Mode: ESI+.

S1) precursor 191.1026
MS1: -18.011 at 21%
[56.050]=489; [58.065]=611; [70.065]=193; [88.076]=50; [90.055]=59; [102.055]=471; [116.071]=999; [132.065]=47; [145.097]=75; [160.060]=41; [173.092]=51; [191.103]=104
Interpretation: Likely formula C7H14N2O4 ([M+H]+, ion C7H15N2O4+). Likely class: Carboxylic acids and derivatives. (p = 0.97). RT 260 s. Energy setting: 35.
Peak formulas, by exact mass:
  m/z 191.103 precursor
  m/z 173.092 C7H13N2O3+
  m/z 160.060 C6H10NO4+
  m/z 145.097 C6H13N2O2+
  m/z 132.065 C5H10NO3+
  m/z 116.071 C5H10NO2+
  m/z 102.055 C4H8NO2+
  m/z 90.055 C3H8NO2+
  m/z 88.076 C4H10NO+
  m/z 70.065 C4H8N+
  m/z 58.065 C3H8N+
  m/z 56.050 C3H6N+
Candidates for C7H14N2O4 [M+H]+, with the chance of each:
  2-[2-[carboxymethyl(methyl)amino]ethylamino]acetic acid, CN(CCNCC(=O)O)CC(=O)O (in silico), p=11%
  CC(NCCNCC(=O)O)C(=O)O (in silico), p=6%
  other, p=83%

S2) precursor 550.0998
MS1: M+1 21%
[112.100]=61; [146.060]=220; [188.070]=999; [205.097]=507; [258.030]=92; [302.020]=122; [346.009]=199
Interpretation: Unknown. RT 262 s. Energy setting: 35.

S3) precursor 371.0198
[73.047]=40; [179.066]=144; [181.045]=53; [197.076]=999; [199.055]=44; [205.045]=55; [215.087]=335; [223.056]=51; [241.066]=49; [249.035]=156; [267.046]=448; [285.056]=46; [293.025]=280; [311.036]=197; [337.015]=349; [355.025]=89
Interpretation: No confident match or formula. RT 262 s. Energy setting: 35.

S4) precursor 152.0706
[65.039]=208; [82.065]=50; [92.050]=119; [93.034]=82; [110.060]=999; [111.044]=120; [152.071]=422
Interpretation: C8H9NO2, seen as [M+H]+; assigned to Acetaminophen, CC(=O)Nc1ccc(O)cc1. (p = 0.90). RT 263 s. Energy setting: 35.
Peak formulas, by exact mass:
  m/z 152.071 precursor
  m/z 111.044 C6H7O2+
  m/z 110.060 C6H8NO+
  m/z 93.034 C6H5O+ (piece *c1ccc(O)cc1)
  m/z 92.050 C6H6N+
  m/z 82.065 C5H8N+
  m/z 65.039 C5H5+
Candidates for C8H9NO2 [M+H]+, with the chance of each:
  Acetaminophen, CC(=O)Nc1ccc(O)cc1, p=90%
  other, p=10%

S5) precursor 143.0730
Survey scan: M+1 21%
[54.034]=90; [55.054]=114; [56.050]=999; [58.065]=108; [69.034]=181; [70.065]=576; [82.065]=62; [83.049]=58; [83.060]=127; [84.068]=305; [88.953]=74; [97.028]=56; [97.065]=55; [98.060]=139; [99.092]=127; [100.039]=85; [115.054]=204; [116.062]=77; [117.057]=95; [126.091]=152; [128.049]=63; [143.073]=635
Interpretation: Unassigned. RT 263 s. Energy setting: 35.

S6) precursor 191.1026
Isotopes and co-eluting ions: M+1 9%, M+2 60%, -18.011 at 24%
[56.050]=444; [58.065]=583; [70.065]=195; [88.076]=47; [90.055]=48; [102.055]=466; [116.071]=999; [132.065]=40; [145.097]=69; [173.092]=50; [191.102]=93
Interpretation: Likely formula C7H14N2O4 ([M+H]+, ion C7H15N2O4+). Likely class: Carboxylic acids and derivatives. (p = 0.97). RT 265 s. Energy setting: 35.
Peak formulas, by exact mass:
  m/z 191.102 precursor
  m/z 173.092 C7H13N2O3+
  m/z 145.097 C6H13N2O2+
  m/z 132.065 C5H10NO3+
  m/z 116.071 C5H10NO2+
  m/z 102.055 C4H8NO2+
  m/z 90.055 C3H8NO2+
  m/z 88.076 C4H10NO+
  m/z 70.065 C4H8N+
  m/z 58.065 C3H8N+
  m/z 56.050 C3H6N+
Candidates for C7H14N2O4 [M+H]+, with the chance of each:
  2-[2-[carboxymethyl(methyl)amino]ethylamino]acetic acid, CN(CCNCC(=O)O)CC(=O)O (in silico), p=11%
  CC(NCCNCC(=O)O)C(=O)O (in silico), p=6%
  other, p=83%

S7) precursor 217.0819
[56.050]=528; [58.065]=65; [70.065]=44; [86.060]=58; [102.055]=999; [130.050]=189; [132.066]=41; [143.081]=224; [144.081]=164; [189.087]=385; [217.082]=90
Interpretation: Likely formula C8H12N2O5 ([M+H]+, ion C8H13N2O5+). Likely class: Carboxylic acids and derivatives. (p = 0.80). RT 266 s. Energy setting: 35.
Peak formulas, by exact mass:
  m/z 217.082 precursor
  m/z 189.087 C7H13N2O4+
  m/z 143.081 C6H11N2O2+
  m/z 132.066 C5H10NO3+
  m/z 130.050 C5H8NO3+
  m/z 102.055 C4H8NO2+
  m/z 86.060 C4H8NO+
  m/z 70.065 C4H8N+
  m/z 58.065 C3H8N+
  m/z 56.050 C3H6N+
Candidates, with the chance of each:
  2-[4-(carboxymethyl)-3-oxopiperazin-1-yl]acetic acid, O=C(O)CN1CCN(CC(=O)O)C(=O)C1 as [M+H]+, p=29%
  Ethylenediaminetriacetic acid, O=C(O)CNCCN(CC(=O)O)CC(=O)O as [M+H-H2O]+, p=18%
  other, p=53%

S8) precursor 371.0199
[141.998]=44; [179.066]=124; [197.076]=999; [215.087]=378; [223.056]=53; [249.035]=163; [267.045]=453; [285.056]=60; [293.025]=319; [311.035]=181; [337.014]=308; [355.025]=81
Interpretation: Unknown. RT 267 s. Energy setting: 35.

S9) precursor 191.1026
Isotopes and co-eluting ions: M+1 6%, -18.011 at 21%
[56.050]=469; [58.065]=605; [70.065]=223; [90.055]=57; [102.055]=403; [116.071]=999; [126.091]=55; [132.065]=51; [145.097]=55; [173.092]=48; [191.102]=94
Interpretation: Likely formula C7H14N2O4 ([M+H]+, ion C7H15N2O4+). Likely class: Carboxylic acids and derivatives. (p = 0.96). RT 268 s. Energy setting: 35.
Peak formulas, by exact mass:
  m/z 191.102 precursor
  m/z 173.092 C7H13N2O3+
  m/z 145.097 C6H13N2O2+
  m/z 132.065 C5H10NO3+
  m/z 116.071 C5H10NO2+
  m/z 102.055 C4H8NO2+
  m/z 90.055 C3H8NO2+
  m/z 70.065 C4H8N+
  m/z 58.065 C3H8N+
  m/z 56.050 C3H6N+
Candidates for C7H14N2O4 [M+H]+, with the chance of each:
  2-[2-[carboxymethyl(methyl)amino]ethylamino]acetic acid, CN(CCNCC(=O)O)CC(=O)O (in silico), p=11%
  CC(NCCNCC(=O)O)C(=O)O (in silico), p=6%
  other, p=83%

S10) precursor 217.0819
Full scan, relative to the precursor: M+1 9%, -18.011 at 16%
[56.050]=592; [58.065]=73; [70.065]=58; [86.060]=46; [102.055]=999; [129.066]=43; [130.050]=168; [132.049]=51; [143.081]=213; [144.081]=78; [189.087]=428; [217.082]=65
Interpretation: Likely formula C8H12N2O5 ([M+H]+, ion C8H13N2O5+). Likely class: Carboxylic acids and derivatives. (p = 0.80). RT 269 s. Energy setting: 35.
Peak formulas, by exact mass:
  m/z 217.082 precursor
  m/z 189.087 C7H13N2O4+
  m/z 143.081 C6H11N2O2+
  m/z 130.050 C5H8NO3+
  m/z 129.066 C5H9N2O2+
  m/z 102.055 C4H8NO2+
  m/z 86.060 C4H8NO+
  m/z 70.065 C4H8N+
  m/z 58.065 C3H8N+
  m/z 56.050 C3H6N+
Candidates, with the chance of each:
  2-[4-(carboxymethyl)-3-oxopiperazin-1-yl]acetic acid, O=C(O)CN1CCN(CC(=O)O)C(=O)C1 as [M+H]+, p=29%
  Ethylenediaminetriacetic acid, O=C(O)CNCCN(CC(=O)O)CC(=O)O as [M+H-H2O]+, p=18%
  other, p=53%

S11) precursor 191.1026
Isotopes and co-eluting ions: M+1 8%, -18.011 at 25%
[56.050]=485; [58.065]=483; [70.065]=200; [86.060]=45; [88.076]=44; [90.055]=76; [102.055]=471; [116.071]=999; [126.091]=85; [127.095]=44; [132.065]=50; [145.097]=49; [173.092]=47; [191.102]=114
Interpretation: Likely formula C7H14N2O4 ([M+H]+, ion C7H15N2O4+). Likely class: Carboxylic acids and derivatives. (p = 0.97). RT 271 s. Energy setting: 35.
Peak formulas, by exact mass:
  m/z 191.102 precursor
  m/z 173.092 C7H13N2O3+
  m/z 145.097 C6H13N2O2+
  m/z 132.065 C5H10NO3+
  m/z 116.071 C5H10NO2+
  m/z 102.055 C4H8NO2+
  m/z 90.055 C3H8NO2+
  m/z 88.076 C4H10NO+
  m/z 86.060 C4H8NO+
  m/z 70.065 C4H8N+
  m/z 58.065 C3H8N+
  m/z 56.050 C3H6N+
Candidates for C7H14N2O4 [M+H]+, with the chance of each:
  2-[2-[carboxymethyl(methyl)amino]ethylamino]acetic acid, CN(CCNCC(=O)O)CC(=O)O (in silico), p=11%
  CC(NCCNCC(=O)O)C(=O)O (in silico), p=6%
  other, p=83%

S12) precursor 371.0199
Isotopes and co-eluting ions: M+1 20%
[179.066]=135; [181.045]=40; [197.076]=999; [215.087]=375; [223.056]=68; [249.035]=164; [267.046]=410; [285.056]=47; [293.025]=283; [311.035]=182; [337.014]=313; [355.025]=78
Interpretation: No confident match or formula. RT 272 s. Energy setting: 35.

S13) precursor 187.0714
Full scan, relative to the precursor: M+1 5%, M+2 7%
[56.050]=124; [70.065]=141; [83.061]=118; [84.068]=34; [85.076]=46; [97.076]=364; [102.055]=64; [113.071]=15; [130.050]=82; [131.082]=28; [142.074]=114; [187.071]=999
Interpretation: The ion is C7H11N2O4+. Likely class: Carboxylic acids and derivatives. (p = 0.99). RT 272 s. Energy setting: 35.
Peak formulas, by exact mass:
  m/z 187.071 precursor
  m/z 131.082 C5H11N2O2+
  m/z 130.050 C5H8NO3+
  m/z 113.071 C5H9N2O+
  m/z 102.055 C4H8NO2+
  m/z 97.076 C5H9N2+
  m/z 85.076 C4H9N2+
  m/z 83.061 C4H7N2+
  m/z 70.065 C4H8N+
  m/z 56.050 C3H6N+

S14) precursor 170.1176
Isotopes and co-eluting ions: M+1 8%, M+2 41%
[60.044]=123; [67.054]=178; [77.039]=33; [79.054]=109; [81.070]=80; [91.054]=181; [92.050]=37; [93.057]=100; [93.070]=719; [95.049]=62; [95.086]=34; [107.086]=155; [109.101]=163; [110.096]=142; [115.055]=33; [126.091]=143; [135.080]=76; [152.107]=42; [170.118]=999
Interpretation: The ion is C9H16NO2+. (p = 1.00). RT 273 s. Energy setting: 35.
Peak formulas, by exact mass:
  m/z 170.118 precursor
  m/z 152.107 C9H14NO+
  m/z 135.080 C9H11O+
  m/z 126.091 C7H12NO+
  m/z 110.096 C7H12N+
  m/z 109.101 C8H13+
  m/z 107.086 C8H11+
  m/z 95.086 C7H11+
  m/z 95.049 C6H7O+
  m/z 93.070 C7H9+
  m/z 93.057 C6H7N+•
  m/z 92.050 C6H6N+
  m/z 91.054 C7H7+
  m/z 81.070 C6H9+
  m/z 79.054 C6H7+
  m/z 77.039 C6H5+
  m/z 67.054 C5H7+
  m/z 60.044 C2H6NO+

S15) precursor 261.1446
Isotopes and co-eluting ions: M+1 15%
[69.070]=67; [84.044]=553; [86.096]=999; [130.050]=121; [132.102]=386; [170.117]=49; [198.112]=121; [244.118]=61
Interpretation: Neutral formula C11H20N2O5 ([M+H]+); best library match gamma-Glutamylleucine, SMILES CC(C)CC(N=C(O)CCC(N)C(=O)O)C(=O)O. Isomers are not excluded. Belongs to Carboxylic acids and derivatives. RT 274 s. Energy setting: 35.
Peak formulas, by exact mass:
  m/z 244.118 C11H18NO5+
  m/z 198.112 C10H16NO3+
  m/z 170.117 C9H16NO2+
  m/z 132.102 C6H14NO2+
  m/z 130.050 C5H8NO3+
  m/z 86.096 C5H12N+
  m/z 84.044 C4H6NO+

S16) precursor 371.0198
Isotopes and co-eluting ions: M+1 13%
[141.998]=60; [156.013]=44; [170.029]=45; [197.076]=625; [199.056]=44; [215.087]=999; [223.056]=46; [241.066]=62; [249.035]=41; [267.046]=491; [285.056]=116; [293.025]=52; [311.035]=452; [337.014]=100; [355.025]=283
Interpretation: Unassigned. RT 275 s. Energy setting: 35.

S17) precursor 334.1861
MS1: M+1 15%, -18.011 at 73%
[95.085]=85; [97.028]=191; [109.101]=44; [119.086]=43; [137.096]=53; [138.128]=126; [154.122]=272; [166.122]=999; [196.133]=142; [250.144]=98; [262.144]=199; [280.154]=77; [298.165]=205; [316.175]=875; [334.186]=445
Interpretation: Likely formula C15H27NO7 ([M+H]+, ion C15H28NO7+). (p = 0.98). RT 276 s. Energy setting: 35.
Peak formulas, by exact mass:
  m/z 334.186 precursor
  m/z 316.175 C15H26NO6+
  m/z 298.165 C15H24NO5+
  m/z 280.154 C15H22NO4+
  m/z 262.144 C15H20NO3+
  m/z 250.144 C14H20NO3+
  m/z 196.133 C11H18NO2+
  m/z 166.122 C10H16NO+
  m/z 154.122 C9H16NO+
  m/z 138.128 C9H16N+
  m/z 137.096 C9H13O+
  m/z 119.086 C9H11+
  m/z 109.101 C8H13+
  m/z 97.028 C5H5O2+
  m/z 95.085 C7H11+
Candidates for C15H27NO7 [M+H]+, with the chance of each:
  O=C(O)CC1(CNCC(=O)C(O)C(O)C(O)CO)CCCCC1 (in silico), p=11%
  other, p=89%

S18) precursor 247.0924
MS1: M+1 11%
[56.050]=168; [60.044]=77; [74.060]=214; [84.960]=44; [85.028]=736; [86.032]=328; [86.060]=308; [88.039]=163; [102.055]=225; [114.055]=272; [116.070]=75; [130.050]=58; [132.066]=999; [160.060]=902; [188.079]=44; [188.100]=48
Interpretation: The ion is C9H15N2O6+. Likely class: Carboxylic acids and derivatives. (p = 1.00). RT 278 s. Energy setting: 35.
Peak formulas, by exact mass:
  m/z 160.060 C6H10NO4+
  m/z 132.066 C5H10NO3+
  m/z 130.050 C5H8NO3+
  m/z 116.070 C5H10NO2+
  m/z 114.055 C5H8NO2+
  m/z 102.055 C4H8NO2+
  m/z 88.039 C3H6NO2+
  m/z 86.060 C4H8NO+
  m/z 85.028 C4H5O2+
  m/z 74.060 C3H8NO+
  m/z 60.044 C2H6NO+
  m/z 56.050 C3H6N+
Candidates, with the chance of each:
  O=C(O)CN(CO)CCN(CC(=O)O)CC(=O)O as [M+H-H2O]+, p=17%
  C=[N+](CCN(CC(=O)O)CC(=O)O)CC(=O)O as [M]+, p=6%
  other, p=77%

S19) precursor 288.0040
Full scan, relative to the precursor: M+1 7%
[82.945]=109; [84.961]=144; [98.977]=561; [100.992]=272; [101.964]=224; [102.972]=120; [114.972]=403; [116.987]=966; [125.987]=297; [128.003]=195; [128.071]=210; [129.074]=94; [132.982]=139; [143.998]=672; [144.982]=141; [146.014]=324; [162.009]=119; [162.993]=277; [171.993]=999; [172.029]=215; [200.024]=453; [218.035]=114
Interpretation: Not annotated. RT 279 s. Energy setting: 35.

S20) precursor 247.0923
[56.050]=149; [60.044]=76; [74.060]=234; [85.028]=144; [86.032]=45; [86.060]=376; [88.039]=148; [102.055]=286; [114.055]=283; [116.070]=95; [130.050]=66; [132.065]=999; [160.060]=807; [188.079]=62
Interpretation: The ion is C9H15N2O6+. Likely class: Carboxylic acids and derivatives. (p = 1.00). RT 285 s. Energy setting: 35.
Peak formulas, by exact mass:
  m/z 160.060 C6H10NO4+
  m/z 132.065 C5H10NO3+
  m/z 130.050 C5H8NO3+
  m/z 116.070 C5H10NO2+
  m/z 114.055 C5H8NO2+
  m/z 102.055 C4H8NO2+
  m/z 88.039 C3H6NO2+
  m/z 86.060 C4H8NO+
  m/z 85.028 C4H5O2+
  m/z 74.060 C3H8NO+
  m/z 60.044 C2H6NO+
  m/z 56.050 C3H6N+
Candidates, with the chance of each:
  O=C(O)CN(CO)CCN(CC(=O)O)CC(=O)O as [M+H-H2O]+, p=17%
  C=[N+](CCN(CC(=O)O)CC(=O)O)CC(=O)O as [M]+, p=6%
  other, p=77%

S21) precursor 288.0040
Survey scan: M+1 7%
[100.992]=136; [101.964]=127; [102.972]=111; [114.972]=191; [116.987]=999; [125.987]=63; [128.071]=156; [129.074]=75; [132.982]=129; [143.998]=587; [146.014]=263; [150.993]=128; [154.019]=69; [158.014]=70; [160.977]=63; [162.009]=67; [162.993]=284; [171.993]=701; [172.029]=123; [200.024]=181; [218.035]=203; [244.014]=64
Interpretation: Not annotated. RT 288 s. Energy setting: 35.

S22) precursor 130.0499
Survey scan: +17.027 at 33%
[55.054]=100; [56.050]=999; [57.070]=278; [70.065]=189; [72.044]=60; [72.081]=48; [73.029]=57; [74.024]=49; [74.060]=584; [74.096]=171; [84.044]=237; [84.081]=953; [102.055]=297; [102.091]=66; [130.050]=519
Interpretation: The ion is C5H8NO3+. Likely class: Carboxylic acids and derivatives. (p = 0.95). RT 290 s. Energy setting: 35.
Peak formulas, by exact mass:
  m/z 130.050 precursor
  m/z 102.055 C4H8NO2+
  m/z 84.044 C4H6NO+
  m/z 74.060 C3H8NO+
  m/z 74.024 C2H4NO2+
  m/z 73.029 C3H5O2+
  m/z 72.044 C3H6NO+
  m/z 56.050 C3H6N+
  m/z 55.054 C4H7+

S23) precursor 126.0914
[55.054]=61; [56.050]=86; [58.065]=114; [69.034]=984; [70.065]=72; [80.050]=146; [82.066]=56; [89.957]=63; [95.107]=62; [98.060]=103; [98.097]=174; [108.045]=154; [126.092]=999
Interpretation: The ion is C7H12NO+. (p = 0.99). RT 291 s. Energy setting: 35.
Peak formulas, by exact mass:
  m/z 126.092 precursor
  m/z 98.097 C6H12N+
  m/z 98.060 C5H8NO+
  m/z 82.066 C5H8N+
  m/z 80.050 C5H6N+
  m/z 70.065 C4H8N+
  m/z 69.034 C4H5O+
  m/z 58.065 C3H8N+
  m/z 56.050 C3H6N+
  m/z 55.054 C4H7+

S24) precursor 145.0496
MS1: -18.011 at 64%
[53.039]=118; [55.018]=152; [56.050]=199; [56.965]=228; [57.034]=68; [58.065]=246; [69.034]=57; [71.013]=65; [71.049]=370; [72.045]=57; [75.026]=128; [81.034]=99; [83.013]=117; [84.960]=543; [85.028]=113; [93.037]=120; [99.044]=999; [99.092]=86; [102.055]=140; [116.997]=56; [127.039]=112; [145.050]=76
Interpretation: The ion is C6H9O4+. (p = 1.00). RT 292 s. Energy setting: 35.
Peak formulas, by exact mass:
  m/z 145.050 precursor
  m/z 127.039 C6H7O3+
  m/z 99.044 C5H7O2+
  m/z 85.028 C4H5O2+
  m/z 83.013 C4H3O2+
  m/z 81.034 C5H5O+
  m/z 71.049 C4H7O+
  m/z 71.013 C3H3O2+
  m/z 69.034 C4H5O+
  m/z 57.034 C3H5O+
  m/z 55.018 C3H3O+
  m/z 53.039 C4H5+

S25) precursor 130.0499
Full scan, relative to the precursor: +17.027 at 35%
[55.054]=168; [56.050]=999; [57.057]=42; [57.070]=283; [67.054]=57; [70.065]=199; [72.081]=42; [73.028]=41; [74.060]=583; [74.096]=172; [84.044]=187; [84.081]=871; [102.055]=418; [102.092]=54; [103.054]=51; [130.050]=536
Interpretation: The ion is C5H8NO3+. Likely class: Carboxylic acids and derivatives. (p = 0.95). RT 293 s. Energy setting: 35.
Peak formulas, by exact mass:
  m/z 130.050 precursor
  m/z 102.055 C4H8NO2+
  m/z 84.044 C4H6NO+
  m/z 74.060 C3H8NO+
  m/z 73.028 C3H5O2+
  m/z 56.050 C3H6N+
  m/z 55.054 C4H7+

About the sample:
MS platform: Thermo Orbitrap ID-X tribrid
Study design: Plasma metabolomics of adult COVID-19 patients to find metabolite changes linked to disease severity (non-severe outpatients versus severe hospitalized patients).
Run details: run type: pooled QC; material: Blood (plasma); chromatography: Reversed phase; Thermo Accucore C18 (100 2.1mm, 2.6um)
Dataset: Metabolomics of COVID patients
